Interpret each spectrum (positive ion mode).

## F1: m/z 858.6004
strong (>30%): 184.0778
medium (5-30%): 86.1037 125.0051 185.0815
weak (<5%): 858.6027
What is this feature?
Likely formula C50H84NO8P ([M+H]+, ion C50H85NO8P+). Class: Glycerophospholipids. Estimated probability 0.96. RT 336 s.
Fragment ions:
- 858.6027: C50H85NO8P+ (precursor)
- 184.0778: C12H10NO+

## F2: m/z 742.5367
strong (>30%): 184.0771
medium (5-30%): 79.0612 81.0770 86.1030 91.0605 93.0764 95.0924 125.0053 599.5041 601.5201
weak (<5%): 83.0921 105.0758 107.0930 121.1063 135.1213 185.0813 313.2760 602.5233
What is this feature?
Ion formula C41H77NO8P+; adduct and structure open. Class: Glycerophospholipids. Estimated probability 1.00. RT 344 s.
Fragment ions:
- 601.5201: C39H69O4+
- 599.5041: C39H67O4+
- 184.0771: C12H10NO+

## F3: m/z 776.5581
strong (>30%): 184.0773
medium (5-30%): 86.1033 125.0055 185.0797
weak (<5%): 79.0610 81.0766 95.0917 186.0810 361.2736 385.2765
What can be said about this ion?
Ion formula probably C45H79NO7P+. RT 356 s.
Fragment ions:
- 184.0773: C12H10NO+

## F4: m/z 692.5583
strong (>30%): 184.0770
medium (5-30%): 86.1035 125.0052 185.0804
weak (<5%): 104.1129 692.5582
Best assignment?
[M+H]+ of PC O-30:0, C38H78NO7P. Estimated probability 0.98. RT 344 s.
Fragment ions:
- 692.5582: C38H79NO7P+ (precursor)
- 184.0770: C12H10NO+

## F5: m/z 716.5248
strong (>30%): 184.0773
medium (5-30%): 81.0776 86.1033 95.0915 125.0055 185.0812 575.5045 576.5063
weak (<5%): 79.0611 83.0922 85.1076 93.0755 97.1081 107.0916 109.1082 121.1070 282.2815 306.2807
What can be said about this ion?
Ion formula C39H75NO8P+; adduct and structure open. Class: Glycerophospholipids. Estimated probability 0.99. RT 337 s.
Fragment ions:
- 575.5045: C37H67O4+
- 184.0773: C12H10NO+

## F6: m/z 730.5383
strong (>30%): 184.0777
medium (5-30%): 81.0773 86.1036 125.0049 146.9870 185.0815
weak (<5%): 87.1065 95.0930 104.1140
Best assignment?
Likely formula C40H76NO8P ([M+H]+, ion C40H77NO8P+). Class: Glycerophospholipids. Estimated probability 0.98. RT 325 s.
Fragment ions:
- 184.0777: C12H10NO+

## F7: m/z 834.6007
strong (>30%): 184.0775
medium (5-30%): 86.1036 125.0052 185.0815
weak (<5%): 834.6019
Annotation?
[M+H]+ of PC 40:6, C48H84NO8P. Estimated probability 0.96. RT 352 s.
Fragment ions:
- 834.6019: C48H85NO8P+ (precursor)
- 184.0775: C12H10NO+

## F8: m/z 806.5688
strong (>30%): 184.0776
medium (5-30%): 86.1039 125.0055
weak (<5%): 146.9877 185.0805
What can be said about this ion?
Likely formula C46H80NO8P ([M+H]+, ion C46H81NO8P+). Class: Glycerophospholipids. Estimated probability 0.90. RT 357 s.
Fragment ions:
- 184.0776: C12H10NO+

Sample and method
Organism: Mus musculus
Instrument: impact
Extract: organic (dichloromethane:methanol 3:1)
Material: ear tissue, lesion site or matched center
Time: 8 weeks post-infection
Treatment: Leishmania major infection
Title: Leishmania major ear infection Apr 2017
Repository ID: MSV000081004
